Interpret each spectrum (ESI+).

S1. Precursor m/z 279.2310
67.0551:14%
79.0542:30% C6H7+
81.0696:63% C6H9+ (loss of C12H22O2)
91.0538:17% C7H7+ (loss of C11H24O2)
93.0688:55% C7H9+ (loss of C11H22O2)
95.0854:100% C7H11+ (loss of C11H20O2)
107.0853:42% C8H11+ (loss of C10H20O2)
109.1015:41% C8H13+ (loss of C10H18O2)
119.0855:17% C9H11+ (loss of C9H20O2)
121.0996:17%
131.0838:13% C10H11+ (loss of C8H20O2)
133.0995:21%
135.1156:39% C10H15+ (loss of C8H16O2)
149.1306:21%
Interpretation: The ion is C18H31O2+. RT = 6.7 min

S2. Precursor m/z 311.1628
125.0585:10% C7H9O2+ (loss of C13H14O)
145.1004:9%
195.1162:40% C15H15+ (loss of C5H8O3)
208.0871:19% C15H12O+•
209.0931:9%
222.1028:50% C16H14O+•
223.1104:100% C16H15O+ (loss of C4H8O2)
224.1157:21%
225.1269:19% C16H17O+ (loss of C4H6O2)
237.1268:7% C17H17O+ (loss of C3H6O2)
250.1343:13% C18H18O+•
265.1580:84% C19H21O+ (loss of CH2O2)
266.1604:17%
283.1680:30% C19H23O2+ (loss of CO)
Interpretation: The ion is C20H23O3+. RT = 6.5 min

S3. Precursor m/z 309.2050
91.0536:5% C7H7+
95.0506:3%
107.0857:3%
123.0430:4%
123.0802:4% C8H11O+ (loss of C10H18O3)
131.0841:3%
145.1003:18%
151.1093:8%
165.0898:100% C10H13O2+ (loss of C8H16O2)
166.0935:10%
179.1053:6% C11H15O2+ (loss of C7H14O2)
179.1419:3%
193.1209:30% C12H17O2+ (loss of C6H12O2)
263.1980:6%
Interpretation: C18H29O4+; most likely C18H28O4 as [M+H]+. No structure assigned. RT = 6.5 min

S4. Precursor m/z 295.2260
79.0542:36% C6H7+
81.0699:41% C6H9+
91.0542:47% C7H7+
93.0697:62% C7H9+
95.0850:53% C7H11+
105.0686:42% C8H9+ (loss of C10H22O3)
107.0842:49% C8H11+ (loss of C10H20O3)
109.1009:47% C8H13+ (loss of C10H18O3)
119.0856:50% C9H11+ (loss of C9H20O3)
133.1012:36%
135.1154:40% C10H15+ (loss of C8H16O3)
151.1110:100% C10H15O+ (loss of C8H16O2)
153.1260:29% C10H17O+ (loss of C8H14O2)
179.1422:76% C12H19O+ (loss of C6H12O2)
Interpretation: C18H31O3+; most likely C18H30O3 as [M+H]+. No structure assigned. RT = 6.7 min

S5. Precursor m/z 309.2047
93.0687:8% C7H9+
105.0701:11% C8H9+
107.0841:12% C8H11+
121.1000:9%
123.0799:10% C8H11O+ (loss of C10H18O3)
131.0841:9% C10H11+ (loss of C8H18O4)
135.0784:11%
145.1005:65%
157.0993:8% C12H13+ (loss of C6H16O4)
165.0896:100% C10H13O2+ (loss of C8H16O2)
166.0926:10%
193.1218:18% C12H17O2+ (loss of C6H12O2)
247.2049:15% C17H27O+ (loss of CH2O3)
293.2073:10%
Interpretation: The ion is C18H29O4+. RT = 6.5 min

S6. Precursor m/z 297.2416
81.0698:27% C6H9+
93.0694:14% C7H9+
95.0852:39% C7H11+
105.0694:10% C8H9+ (loss of C10H24O3)
107.0852:14% C8H11+ (loss of C10H22O3)
109.1002:22% C8H13+ (loss of C10H20O3)
119.0839:11%
121.1008:10%
123.1158:9% C9H15+ (loss of C9H18O3)
135.1161:20% C10H15+ (loss of C8H18O3)
145.1002:9%
147.1160:12% C11H15+ (loss of C7H18O3)
155.1416:21% C10H19O+ (loss of C8H14O2)
169.1211:100% C10H17O2+ (loss of C8H16O)
Interpretation: The ion is C18H33O3+. RT = 7.0 min

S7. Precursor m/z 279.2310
67.0546:35% C5H7+
79.0538:44% C6H7+
81.0690:87% C6H9+ (loss of C12H22O2)
91.0542:83% C7H7+ (loss of C11H24O2)
93.0693:97% C7H9+ (loss of C11H22O2)
95.0845:100% C7H11+ (loss of C11H20O2)
105.0699:51% C8H9+ (loss of C10H22O2)
107.0851:70% C8H11+ (loss of C10H20O2)
109.1011:30% C8H13+ (loss of C10H18O2)
119.0848:26% C9H11+ (loss of C9H20O2)
121.1003:55%
133.0986:26%
135.1163:56% C10H15+ (loss of C8H16O2)
149.1314:26% C11H17+ (loss of C7H14O2)
Interpretation: The ion is C18H31O2+. RT = 6.6 min

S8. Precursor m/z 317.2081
109.1017:12%
117.0672:14%
133.1001:17%
147.0795:22% C10H11O+ (loss of C8H19NaO2)
147.1157:19% C11H15+ (loss of C7H15NaO3)
149.0954:16% C10H13O+ (loss of C8H17NaO2)
151.1098:10%
157.1010:14% C12H13+ (loss of C6H17NaO3)
159.1148:18%
175.1097:11%
187.1104:17%
187.1479:12% C14H19+ (loss of C4H11NaO3)
315.1932:11%
317.2073:100% C18H30NaO3+ precursor
Interpretation: The ion is C18H30NaO3+. Another ion of the same compound would help confirm this. RT = 6.7 min

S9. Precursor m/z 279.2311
67.0546:34% C5H7+
79.0540:29% C6H7+
81.0697:84% C6H9+ (loss of C12H22O2)
91.0539:26% C7H7+ (loss of C11H24O2)
93.0687:28% C7H9+ (loss of C11H22O2)
95.0850:100% C7H11+ (loss of C11H20O2)
107.0851:27% C8H11+ (loss of C10H20O2)
109.1009:37% C8H13+ (loss of C10H18O2)
121.1001:25%
123.1169:23% C9H15+ (loss of C9H16O2)
131.0847:23% C10H11+ (loss of C8H20O2)
135.1178:19%
147.1154:19% C11H15+ (loss of C7H16O2)
149.1322:12% C11H17+ (loss of C7H14O2)
Interpretation: The ion is C18H31O2+. Likely class: Fatty Acyls. RT = 6.5 min

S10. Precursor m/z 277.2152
79.0543:48% C6H7+ (loss of C12H22O2)
81.0340:97% C5H5O+ (loss of C13H24O)
81.0702:66% C6H9+ (loss of C12H20O2)
91.0545:98% C7H7+ (loss of C11H22O2)
93.0695:97% C7H9+ (loss of C11H20O2)
95.0485:88% C6H7O+ (loss of C12H22O)
95.0852:77% C7H11+ (loss of C11H18O2)
105.0690:100% C8H9+ (loss of C10H20O2)
107.0854:79% C8H11+ (loss of C10H18O2)
119.0844:61% C9H11+ (loss of C9H18O2)
133.1002:77%
151.1105:80% C10H15O+ (loss of C8H14O)
165.1259:85% C11H17O+ (loss of C7H12O)
277.2160:88% C18H29O2+ precursor
Interpretation: The ion is C18H29O2+. RT = 6.8 min

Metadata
Organism: Mus musculus
Instrument: maXis
Preparation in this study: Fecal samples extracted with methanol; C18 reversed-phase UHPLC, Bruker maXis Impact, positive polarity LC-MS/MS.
Material: feces
Method: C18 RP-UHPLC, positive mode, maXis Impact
Extract: methanol
Data set: SEED Mouse Fecal
Accession: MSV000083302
